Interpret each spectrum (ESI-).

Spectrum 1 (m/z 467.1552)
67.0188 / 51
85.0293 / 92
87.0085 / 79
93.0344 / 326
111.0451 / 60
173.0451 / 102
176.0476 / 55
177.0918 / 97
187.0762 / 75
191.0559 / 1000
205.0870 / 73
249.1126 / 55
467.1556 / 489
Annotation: Ion C22H27O11-, likely [M-H]- of C22H28O11; structure open. CE 27.5.
Peaks: m/z 67.0188 C4H3O- | m/z 85.0293 C4H5O2- | m/z 87.0085 C3H3O3- | m/z 93.0344 C6H5O- | m/z 111.0451 C6H7O2- | m/z 173.0451 C7H9O5- | m/z 177.0918 C11H13O2- | m/z 187.0762 C12H11O2- | m/z 191.0559 C7H11O6- | m/z 205.0870 C12H13O3- | m/z 249.1126 C14H17O4- | m/z 467.1556 precursor

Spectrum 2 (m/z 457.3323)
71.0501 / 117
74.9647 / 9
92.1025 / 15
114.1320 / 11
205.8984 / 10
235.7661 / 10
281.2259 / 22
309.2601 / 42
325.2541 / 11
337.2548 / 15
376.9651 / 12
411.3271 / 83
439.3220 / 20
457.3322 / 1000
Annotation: Ion formula C29H45O4-; adduct and structure open. CE 27.5.
Peaks: m/z 71.0501 C4H7O- | m/z 325.2541 C23H33O- | m/z 411.3271 C28H43O2- loss of CH2O2 | m/z 439.3220 C29H43O3- loss of H2O | m/z 457.3322 precursor

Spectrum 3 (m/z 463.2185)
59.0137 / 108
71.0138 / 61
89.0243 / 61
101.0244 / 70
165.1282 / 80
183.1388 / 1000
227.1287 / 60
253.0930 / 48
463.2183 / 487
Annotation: Ion C21H35O11-, likely [M-H]- of C21H36O11; structure open. CE 27.5.
Peaks: m/z 59.0137 C2H3O2- | m/z 71.0138 C3H3O2- | m/z 89.0243 C3H5O3- | m/z 101.0244 C4H5O3- | m/z 165.1282 C11H17O- | m/z 183.1388 C11H19O2- | m/z 227.1287 C12H19O4- | m/z 253.0930 C9H17O8- | m/z 463.2183 precursor

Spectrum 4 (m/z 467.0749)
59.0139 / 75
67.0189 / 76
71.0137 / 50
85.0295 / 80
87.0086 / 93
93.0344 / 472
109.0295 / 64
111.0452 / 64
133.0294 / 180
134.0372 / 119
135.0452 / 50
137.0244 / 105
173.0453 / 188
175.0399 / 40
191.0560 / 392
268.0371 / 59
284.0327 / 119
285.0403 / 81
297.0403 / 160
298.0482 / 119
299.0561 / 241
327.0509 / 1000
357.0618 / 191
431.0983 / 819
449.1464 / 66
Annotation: Level 3: related to the [M+Cl]- ion of Orientin, O=c1cc(-c2ccc(O)c(O)c2)oc2c(C3OC(CO)C(O)C(O)C3O)c(O)cc(O)c12, with -O (-15.9949 Da). Ion C21H20ClO10-, neutral C21H20O10. The formula is firmer than the structure. CE 27.5.
Peaks: m/z 93.0344 C6H5O- | m/z 109.0295 C6H5O2- | m/z 133.0294 C8H5O2- | m/z 135.0452 C8H7O2- | m/z 137.0244 C7H5O3- | m/z 175.0399 C10H7O3- | m/z 284.0327 C15H8O6-• | m/z 285.0403 C15H9O6- | m/z 297.0403 C16H9O6- | m/z 298.0482 C16H10O6-• | m/z 299.0561 C16H11O6- | m/z 327.0509 C17H11O7- | m/z 357.0618 C18H13O8- | m/z 431.0983 C21H19O10- loss of HCl

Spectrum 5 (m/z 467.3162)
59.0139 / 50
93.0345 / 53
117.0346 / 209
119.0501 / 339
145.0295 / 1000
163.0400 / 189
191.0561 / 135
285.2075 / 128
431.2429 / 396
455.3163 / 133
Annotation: Ion formula C30H43O4-; adduct and structure open. CE 27.5.
Peaks: m/z 59.0139 C2H3O2- | m/z 93.0345 C6H5O- | m/z 117.0346 C8H5O- | m/z 119.0501 C8H7O- | m/z 145.0295 C9H5O2- | m/z 163.0400 C9H7O3- | m/z 285.2075 C16H29O4-

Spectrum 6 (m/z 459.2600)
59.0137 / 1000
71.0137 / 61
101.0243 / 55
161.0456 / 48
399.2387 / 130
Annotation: Ion formula C23H39O9-; adduct and structure open. CE 27.5.
Peaks: m/z 59.0137 C2H3O2- | m/z 71.0137 C3H3O2- | m/z 101.0243 C4H5O3- | m/z 161.0456 C6H9O5- | m/z 399.2387 C21H35O7- loss of C2H4O2

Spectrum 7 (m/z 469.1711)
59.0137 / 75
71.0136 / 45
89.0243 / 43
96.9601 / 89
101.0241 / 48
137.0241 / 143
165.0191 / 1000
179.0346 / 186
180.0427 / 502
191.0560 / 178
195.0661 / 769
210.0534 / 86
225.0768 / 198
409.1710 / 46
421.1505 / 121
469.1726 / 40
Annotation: Ion C22H29O11-, likely [M-H]- of C22H30O11; structure open. CE 27.5.
Peaks: m/z 59.0137 C2H3O2- | m/z 71.0136 C3H3O2- | m/z 89.0243 C3H5O3- | m/z 101.0241 C4H5O3- | m/z 137.0241 C7H5O3- | m/z 165.0191 C8H5O4- | m/z 179.0346 C9H7O4- | m/z 180.0427 C9H8O4-• | m/z 191.0560 C7H11O6- | m/z 195.0661 C10H11O4- | m/z 225.0768 C11H13O5- | m/z 421.1505 C21H25O9- loss of CH4O2 | m/z 469.1726 precursor
Ranked candidates for C22H30O11 [M-H]-: COc1cc(C(O)C(CO)Oc2c(OC)cc(C(O)C(O)CO)cc2OC)cc(OC)c1O (in silico) 0.19 | not listed 0.81

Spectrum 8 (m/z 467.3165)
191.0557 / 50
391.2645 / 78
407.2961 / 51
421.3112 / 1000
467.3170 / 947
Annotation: Ion formula C30H43O4-; adduct and structure open. CE 27.5.
Peaks: m/z 391.2645 C27H35O2- loss of C3H8O2 | m/z 407.2961 C28H39O2- loss of C2H4O2 | m/z 421.3112 C29H41O2- loss of CH2O2 | m/z 467.3170 precursor

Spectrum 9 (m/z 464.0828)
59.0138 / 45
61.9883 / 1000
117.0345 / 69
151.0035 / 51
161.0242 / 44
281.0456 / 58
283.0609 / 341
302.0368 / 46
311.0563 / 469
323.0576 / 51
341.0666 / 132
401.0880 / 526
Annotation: Formula only (level 4): ion C20H18NO12-; adduct uncertain. CE 27.5.
Peaks: m/z 59.0138 C2H3O2- | m/z 117.0345 C8H5O- | m/z 161.0242 C9H5O3- | m/z 281.0456 C16H9O5- | m/z 283.0609 C16H11O5- | m/z 311.0563 C17H11O6- | m/z 341.0666 C18H13O7-

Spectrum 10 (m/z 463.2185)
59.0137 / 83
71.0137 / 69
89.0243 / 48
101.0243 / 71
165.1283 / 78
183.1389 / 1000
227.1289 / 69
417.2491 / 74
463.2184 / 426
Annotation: Ion C21H35O11-, likely [M-H]- of C21H36O11; structure open. CE 27.5.
Peaks: m/z 59.0137 C2H3O2- | m/z 71.0137 C3H3O2- | m/z 89.0243 C3H5O3- | m/z 101.0243 C4H5O3- | m/z 165.1283 C11H17O- | m/z 183.1389 C11H19O2- | m/z 227.1289 C12H19O4- | m/z 463.2184 precursor

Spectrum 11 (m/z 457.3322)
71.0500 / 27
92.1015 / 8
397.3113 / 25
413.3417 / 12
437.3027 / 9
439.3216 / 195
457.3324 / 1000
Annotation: Ion formula C29H45O4-; adduct and structure open. CE 27.5.
Peaks: m/z 71.0500 C4H7O- | m/z 397.3113 C27H41O2- loss of C2H4O2 | m/z 413.3417 C28H45O2- loss of CO2 | m/z 439.3216 C29H43O3- loss of H2O | m/z 457.3324 precursor

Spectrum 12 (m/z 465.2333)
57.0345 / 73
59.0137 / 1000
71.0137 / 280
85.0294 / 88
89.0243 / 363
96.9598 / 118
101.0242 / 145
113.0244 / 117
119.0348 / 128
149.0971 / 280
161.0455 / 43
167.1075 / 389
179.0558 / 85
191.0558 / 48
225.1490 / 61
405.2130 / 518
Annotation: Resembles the [M+HCOO]- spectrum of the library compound (CC(O)C=CC1(O)C(C)C(OC2OC(CO)C(O)C(O)C2O)C(O)CC1(C)C, m/z 451.2185); the precursor differs by +CH2. Likely C20H36O9, observed as [M+HCOO]-. The link is tentative. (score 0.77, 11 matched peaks). CE 27.5.
Peaks: m/z 59.0137 C2H3O2- | m/z 71.0137 C3H3O2- | m/z 85.0294 C4H5O2- | m/z 89.0243 C3H5O3- | m/z 101.0242 C4H5O3- | m/z 113.0244 C5H5O3- | m/z 119.0348 C4H7O4- | m/z 161.0455 C6H9O5- | m/z 179.0558 C6H11O6- | m/z 405.2130 C19H33O9- loss of C2H4O2

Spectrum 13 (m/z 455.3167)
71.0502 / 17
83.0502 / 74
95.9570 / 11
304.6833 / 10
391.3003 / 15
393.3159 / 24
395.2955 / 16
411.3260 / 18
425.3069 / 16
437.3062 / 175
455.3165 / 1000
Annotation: Ion C29H43O4-, likely [M-H]- of C29H44O4; structure open. CE 27.5.
Peaks: m/z 71.0502 C4H7O- | m/z 83.0502 C5H7O- | m/z 391.3003 C28H39O- loss of CH2O2 + H2O | m/z 393.3159 C28H41O- loss of CH2O3 | m/z 395.2955 C27H39O2- loss of C2H4O2 | m/z 411.3260 C28H43O2- loss of CO2 | m/z 425.3069 C28H41O3- loss of CH2O | m/z 437.3062 C29H41O3- loss of H2O | m/z 455.3165 precursor

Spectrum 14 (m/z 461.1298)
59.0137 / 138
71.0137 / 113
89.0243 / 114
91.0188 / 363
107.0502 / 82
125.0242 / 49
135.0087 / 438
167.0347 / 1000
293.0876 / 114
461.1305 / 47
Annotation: Ion formula probably C19H25O13-. CE 27.5.
Peaks: m/z 59.0137 C2H3O2- | m/z 71.0137 C3H3O2- | m/z 89.0243 C3H5O3- | m/z 107.0502 C7H7O- | m/z 125.0242 C6H5O3- | m/z 167.0347 C8H7O4- | m/z 293.0876 C11H17O9- | m/z 461.1305 precursor

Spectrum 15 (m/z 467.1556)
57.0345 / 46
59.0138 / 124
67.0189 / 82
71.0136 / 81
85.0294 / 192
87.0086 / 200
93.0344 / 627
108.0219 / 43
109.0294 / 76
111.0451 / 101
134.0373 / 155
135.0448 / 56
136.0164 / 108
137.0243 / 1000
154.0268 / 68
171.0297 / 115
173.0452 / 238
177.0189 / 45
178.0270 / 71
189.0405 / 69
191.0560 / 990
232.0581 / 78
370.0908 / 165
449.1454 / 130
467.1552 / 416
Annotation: Ion C22H27O11-, likely [M-H]- of C22H28O11; structure open. Class: Organooxygen compounds. CE 27.5.
Peaks: m/z 57.0345 C3H5O- | m/z 59.0138 C2H3O2- | m/z 67.0189 C4H3O- | m/z 71.0136 C3H3O2- | m/z 85.0294 C4H5O2- | m/z 87.0086 C3H3O3- | m/z 93.0344 C6H5O- | m/z 109.0294 C6H5O2- | m/z 111.0451 C6H7O2- | m/z 134.0373 C8H6O2-• | m/z 135.0448 C8H7O2- | m/z 136.0164 C7H4O3-• | m/z 137.0243 C7H5O3- | m/z 171.0297 C7H7O5- | m/z 173.0452 C7H9O5- | m/z 177.0189 C9H5O4- | m/z 189.0405 C7H9O6- | m/z 191.0560 C7H11O6- | m/z 370.0908 C16H18O10-• | m/z 449.1454 C22H25O10- loss of H2O | m/z 467.1552 precursor

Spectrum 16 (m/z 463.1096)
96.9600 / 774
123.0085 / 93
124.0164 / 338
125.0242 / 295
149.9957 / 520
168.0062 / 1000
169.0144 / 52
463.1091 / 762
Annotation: Ion C18H23O14-, likely [M-H]- of C18H24O14; structure open. CE 27.5.
Peaks: m/z 124.0164 C6H4O3-• | m/z 125.0242 C6H5O3- | m/z 168.0062 C7H4O5-• | m/z 169.0144 C7H5O5- | m/z 463.1091 precursor

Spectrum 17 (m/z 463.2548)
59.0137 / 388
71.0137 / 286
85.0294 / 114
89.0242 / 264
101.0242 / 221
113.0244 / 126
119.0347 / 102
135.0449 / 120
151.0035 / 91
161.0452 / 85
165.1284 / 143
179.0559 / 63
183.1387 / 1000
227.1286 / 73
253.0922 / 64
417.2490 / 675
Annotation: Ion formula probably C22H39O10-. CE 27.5.
Peaks: m/z 59.0137 C2H3O2- | m/z 71.0137 C3H3O2- | m/z 85.0294 C4H5O2- | m/z 89.0242 C3H5O3- | m/z 101.0242 C4H5O3- | m/z 113.0244 C5H5O3- | m/z 119.0347 C4H7O4- | m/z 135.0449 C8H7O2- | m/z 161.0452 C6H9O5- | m/z 165.1284 C11H17O- | m/z 179.0559 C6H11O6- | m/z 183.1387 C11H19O2- | m/z 227.1286 C12H19O4- | m/z 253.0922 C9H17O8- | m/z 417.2490 C21H37O8- loss of CH2O2

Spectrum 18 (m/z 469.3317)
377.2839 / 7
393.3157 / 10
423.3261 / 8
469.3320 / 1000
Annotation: Ion formula C30H45O4-; adduct and structure open. CE 27.5.
Peaks: m/z 377.2839 C27H37O- loss of C3H8O3 | m/z 393.3157 C28H41O- loss of C2H4O3 | m/z 423.3261 C29H43O2- loss of CH2O2 | m/z 469.3320 precursor

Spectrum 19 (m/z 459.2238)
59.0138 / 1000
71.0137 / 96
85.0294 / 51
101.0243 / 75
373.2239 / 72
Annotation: Ion C22H35O10-, likely [M-H]- of C22H36O10; structure open. CE 27.5.
Peaks: m/z 59.0138 C2H3O2- | m/z 71.0137 C3H3O2- | m/z 85.0294 C4H5O2- | m/z 101.0243 C4H5O3- | m/z 373.2239 C19H33O7- loss of C3H2O3

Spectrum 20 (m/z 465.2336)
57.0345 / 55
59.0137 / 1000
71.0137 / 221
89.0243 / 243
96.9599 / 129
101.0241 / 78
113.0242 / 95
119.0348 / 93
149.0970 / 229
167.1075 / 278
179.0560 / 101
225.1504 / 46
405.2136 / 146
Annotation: Ion C21H37O11-, likely [M+CH3COO]- of C19H34O9; structure open. CE 27.5.
Peaks: m/z 57.0345 C3H5O- | m/z 59.0137 C2H3O2- | m/z 71.0137 C3H3O2- | m/z 89.0243 C3H5O3- | m/z 101.0241 C4H5O3- | m/z 113.0242 C5H5O3- | m/z 119.0348 C4H7O4- | m/z 149.0970 C10H13O- | m/z 167.1075 C10H15O2- | m/z 179.0560 C6H11O6- | m/z 225.1504 C13H21O3- | m/z 405.2136 C19H33O9- loss of C2H4O2

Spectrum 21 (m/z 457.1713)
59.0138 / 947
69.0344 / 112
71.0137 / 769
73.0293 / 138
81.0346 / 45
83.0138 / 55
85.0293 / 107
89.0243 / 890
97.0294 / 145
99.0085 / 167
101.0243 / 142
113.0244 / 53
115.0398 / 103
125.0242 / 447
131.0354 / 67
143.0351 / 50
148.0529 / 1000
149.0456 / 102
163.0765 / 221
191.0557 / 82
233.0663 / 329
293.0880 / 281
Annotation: Ion formula C21H29O11-; adduct and structure open. CE 27.5.
Peaks: m/z 59.0138 C2H3O2- | m/z 69.0344 C4H5O- | m/z 71.0137 C3H3O2- | m/z 73.0293 C3H5O2- | m/z 81.0346 C5H5O- | m/z 83.0138 C4H3O2- | m/z 85.0293 C4H5O2- | m/z 89.0243 C3H5O3- | m/z 97.0294 C5H5O2- | m/z 99.0085 C4H3O3- | m/z 101.0243 C4H5O3- | m/z 113.0244 C5H5O3- | m/z 115.0398 C5H7O3- | m/z 125.0242 C6H5O3- | m/z 131.0354 C5H7O4- | m/z 143.0351 C6H7O4- | m/z 148.0529 C9H8O2-• | m/z 149.0456 C5H9O5- | m/z 163.0765 C10H11O2- | m/z 191.0557 C7H11O6- | m/z 233.0663 C9H13O7- | m/z 293.0880 C11H17O9-

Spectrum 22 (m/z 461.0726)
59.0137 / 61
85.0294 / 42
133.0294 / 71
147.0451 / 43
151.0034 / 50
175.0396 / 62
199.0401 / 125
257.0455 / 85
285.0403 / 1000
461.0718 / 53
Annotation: Level 2: Luteolin 7-glucuronide | C21H18O12 | [M-H]- | O=C(O)C1OC(Oc2cc(O)c3c(=O)cc(-c4ccc(O)c(O)c4)oc3c2)C(O)C(O)C1O Could also be Luteolin 3'-o-glucuronide (O=C(O)C1OC(Oc2cc(-c3cc(=O)c4c(O)cc(O)cc4o3)ccc2O)C(O)C(O)C1O). CE 27.5.
Peaks: m/z 59.0137 C2H3O2- | m/z 85.0294 C4H5O2- | m/z 133.0294 C8H5O2- | m/z 175.0396 C10H7O3- | m/z 199.0401 C12H7O3- | m/z 257.0455 C14H9O5- | m/z 285.0403 C15H9O6- | m/z 461.0718 precursor

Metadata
Species named by the depositors: Nerium oleander
MS platform: Q Exactive
Dataset: Reference metabolome of Nerium oleander, several tissues, redundant spectra removed
